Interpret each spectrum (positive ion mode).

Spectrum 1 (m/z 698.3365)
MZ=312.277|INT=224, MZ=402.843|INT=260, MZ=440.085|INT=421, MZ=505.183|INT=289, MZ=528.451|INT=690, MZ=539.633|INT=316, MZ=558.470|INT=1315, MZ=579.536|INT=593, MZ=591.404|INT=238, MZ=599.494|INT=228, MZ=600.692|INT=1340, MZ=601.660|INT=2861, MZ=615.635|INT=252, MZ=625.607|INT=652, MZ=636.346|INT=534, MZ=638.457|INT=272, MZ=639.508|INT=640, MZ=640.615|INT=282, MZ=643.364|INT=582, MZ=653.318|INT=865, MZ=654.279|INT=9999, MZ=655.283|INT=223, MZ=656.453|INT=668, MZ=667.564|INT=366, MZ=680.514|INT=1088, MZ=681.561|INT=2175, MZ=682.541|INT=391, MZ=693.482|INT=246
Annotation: No annotation. RT 27.4 min.

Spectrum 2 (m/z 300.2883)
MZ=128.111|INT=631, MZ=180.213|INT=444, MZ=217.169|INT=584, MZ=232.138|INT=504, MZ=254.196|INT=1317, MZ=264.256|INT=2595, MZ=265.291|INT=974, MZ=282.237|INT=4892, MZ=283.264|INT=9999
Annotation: Ion formula C18H38NO2+; adduct and structure open. (p = 0.99). RT 27.7 min.
Fragment ions: 283.264 C18H35O2+ (NH3 lost)

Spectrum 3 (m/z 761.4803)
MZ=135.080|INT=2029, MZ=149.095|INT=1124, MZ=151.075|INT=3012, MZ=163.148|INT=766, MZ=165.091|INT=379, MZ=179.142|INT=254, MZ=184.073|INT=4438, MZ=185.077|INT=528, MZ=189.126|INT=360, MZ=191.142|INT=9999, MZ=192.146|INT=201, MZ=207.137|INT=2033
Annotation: Not annotated. RT 27.8 min.

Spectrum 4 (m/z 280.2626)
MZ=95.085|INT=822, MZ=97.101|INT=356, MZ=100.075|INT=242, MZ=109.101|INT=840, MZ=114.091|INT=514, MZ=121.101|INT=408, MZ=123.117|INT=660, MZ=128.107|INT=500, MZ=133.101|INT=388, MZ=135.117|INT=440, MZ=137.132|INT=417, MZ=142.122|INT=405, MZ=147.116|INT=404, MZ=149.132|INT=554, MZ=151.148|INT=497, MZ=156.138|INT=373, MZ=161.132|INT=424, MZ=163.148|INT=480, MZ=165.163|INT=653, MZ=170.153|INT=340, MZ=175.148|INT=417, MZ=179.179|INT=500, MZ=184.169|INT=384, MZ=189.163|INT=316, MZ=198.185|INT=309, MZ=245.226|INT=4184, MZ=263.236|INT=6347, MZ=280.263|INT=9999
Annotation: Ion formula C18H34NO+; adduct and structure open. Class: Fatty Acyls. (p = 1.00). RT 27.9 min.
Fragment ions: 95.085 C7H11+; 97.101 C7H13+; 109.101 C8H13+; 114.091 C6H12NO+; 121.101 C9H13+; 123.117 C9H15+; 128.107 C7H14NO+; 133.101 C10H13+; 135.117 C10H15+; 137.132 C10H17+; 142.122 C8H16NO+; 147.116 C11H15+; 149.132 C11H17+; 151.148 C11H19+; 156.138 C9H18NO+; 163.148 C12H19+; 165.163 C12H21+; 170.153 C10H20NO+; 179.179 C13H23+; 184.169 C11H22NO+ (C7H12 lost); 198.185 C12H24NO+ (C6H10 lost); 245.226 C18H29+ (H2O + NH3 lost); 263.236 C18H31O+ (NH3 lost); 280.263 C18H34NO+ (precursor)

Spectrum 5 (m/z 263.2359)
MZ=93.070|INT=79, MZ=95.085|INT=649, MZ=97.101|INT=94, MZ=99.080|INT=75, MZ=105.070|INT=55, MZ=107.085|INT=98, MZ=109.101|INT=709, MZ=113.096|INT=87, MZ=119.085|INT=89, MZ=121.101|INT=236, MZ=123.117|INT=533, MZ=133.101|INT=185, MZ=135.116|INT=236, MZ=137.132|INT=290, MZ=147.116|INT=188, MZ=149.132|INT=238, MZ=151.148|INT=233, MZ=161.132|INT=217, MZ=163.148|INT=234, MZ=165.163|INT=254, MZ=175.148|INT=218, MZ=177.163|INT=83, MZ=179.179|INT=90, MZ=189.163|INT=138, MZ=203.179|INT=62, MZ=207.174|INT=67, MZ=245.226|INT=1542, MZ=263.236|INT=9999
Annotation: Ion formula C18H31O+; adduct and structure open. Class: Fatty Acyls. (p = 1.00). RT 27.9 min.
Fragment ions: 93.070 C7H9+; 95.085 C7H11+; 97.101 C7H13+; 99.080 C6H11O+; 107.085 C8H11+; 109.101 C8H13+; 113.096 C7H13O+; 119.085 C9H11+; 121.101 C9H13+; 123.117 C9H15+; 133.101 C10H13+; 135.116 C10H15+; 137.132 C10H17+; 147.116 C11H15+; 149.132 C11H17+; 151.148 C11H19+; 161.132 C12H17+; 163.148 C12H19+; 165.163 C12H21+ (C6H10O lost); 175.148 C13H19+ (C5H12O lost); 177.163 C13H21+ (C5H10O lost); 179.179 C13H23+ (C5H8O lost); 189.163 C14H21+ (C4H10O lost); 203.179 C15H23+ (C3H8O lost); 207.174 C14H23O+ (C4H8 lost); 245.226 C18H29+ (H2O lost); 263.236 C18H31O+ (precursor)

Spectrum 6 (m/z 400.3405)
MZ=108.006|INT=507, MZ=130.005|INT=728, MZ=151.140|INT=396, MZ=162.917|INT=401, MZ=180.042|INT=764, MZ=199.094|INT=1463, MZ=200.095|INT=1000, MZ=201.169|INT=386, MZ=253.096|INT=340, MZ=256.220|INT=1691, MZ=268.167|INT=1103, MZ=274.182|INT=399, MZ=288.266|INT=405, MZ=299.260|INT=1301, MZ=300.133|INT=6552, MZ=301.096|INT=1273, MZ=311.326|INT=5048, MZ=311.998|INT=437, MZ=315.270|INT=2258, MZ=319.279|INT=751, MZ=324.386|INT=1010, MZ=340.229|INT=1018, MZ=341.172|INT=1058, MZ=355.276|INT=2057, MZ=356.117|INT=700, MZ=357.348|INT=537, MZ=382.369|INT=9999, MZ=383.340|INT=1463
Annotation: Unassigned. RT 28.0 min.

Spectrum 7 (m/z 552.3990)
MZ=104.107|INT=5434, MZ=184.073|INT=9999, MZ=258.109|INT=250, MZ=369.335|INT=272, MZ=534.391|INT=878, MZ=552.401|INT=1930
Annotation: Fragments are those of a lysophosphatidylcholine. Mass fits LPC 20:0, C28H58NO7P, as [M+H]+. The spectrum gives chain length, not branching or attachment site. RT 28.0 min.
Fragment ions: 104.107 C5H14NO+; 184.073 C5H15NO4P+; 534.391 C28H57NO6P+ (H2O lost); 552.401 C28H59NO7P+ (precursor)

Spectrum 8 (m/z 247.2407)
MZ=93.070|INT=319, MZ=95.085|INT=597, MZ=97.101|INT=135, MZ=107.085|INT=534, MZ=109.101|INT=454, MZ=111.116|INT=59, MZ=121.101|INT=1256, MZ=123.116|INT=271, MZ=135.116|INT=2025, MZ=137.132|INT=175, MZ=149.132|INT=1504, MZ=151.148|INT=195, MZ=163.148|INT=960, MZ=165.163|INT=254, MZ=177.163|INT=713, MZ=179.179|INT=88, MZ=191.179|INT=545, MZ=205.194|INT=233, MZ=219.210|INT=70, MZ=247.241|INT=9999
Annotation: Ion formula C18H31+; adduct and structure open. (p = 1.00). RT 28.2 min.
Fragment ions: 93.070 C7H9+; 95.085 C7H11+; 97.101 C7H13+; 107.085 C8H11+; 109.101 C8H13+; 121.101 C9H13+; 123.116 C9H15+; 135.116 C10H15+; 137.132 C10H17+; 149.132 C11H17+ (C7H14 lost); 151.148 C11H19+ (C7H12 lost); 163.148 C12H19+ (C6H12 lost); 165.163 C12H21+ (C6H10 lost); 177.163 C13H21+ (C5H10 lost); 179.179 C13H23+ (C5H8 lost); 191.179 C14H23+ (C4H8 lost); 205.194 C15H25+ (C3H6 lost); 247.241 C18H31+ (precursor)

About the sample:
Species: Mus musculus
Acquired on: LTQ Orbitrap Velos
Extract: MPLEx chloroform/methanol, lipid phase
Treatment: wild-type West Nile virus
Strain: C57BL/6J
Material: brain cortex
Method: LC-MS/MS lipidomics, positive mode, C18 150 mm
Time: 4 days
Project: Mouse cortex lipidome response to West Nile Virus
Keywords: omics, lipidomics, WNV
Accession: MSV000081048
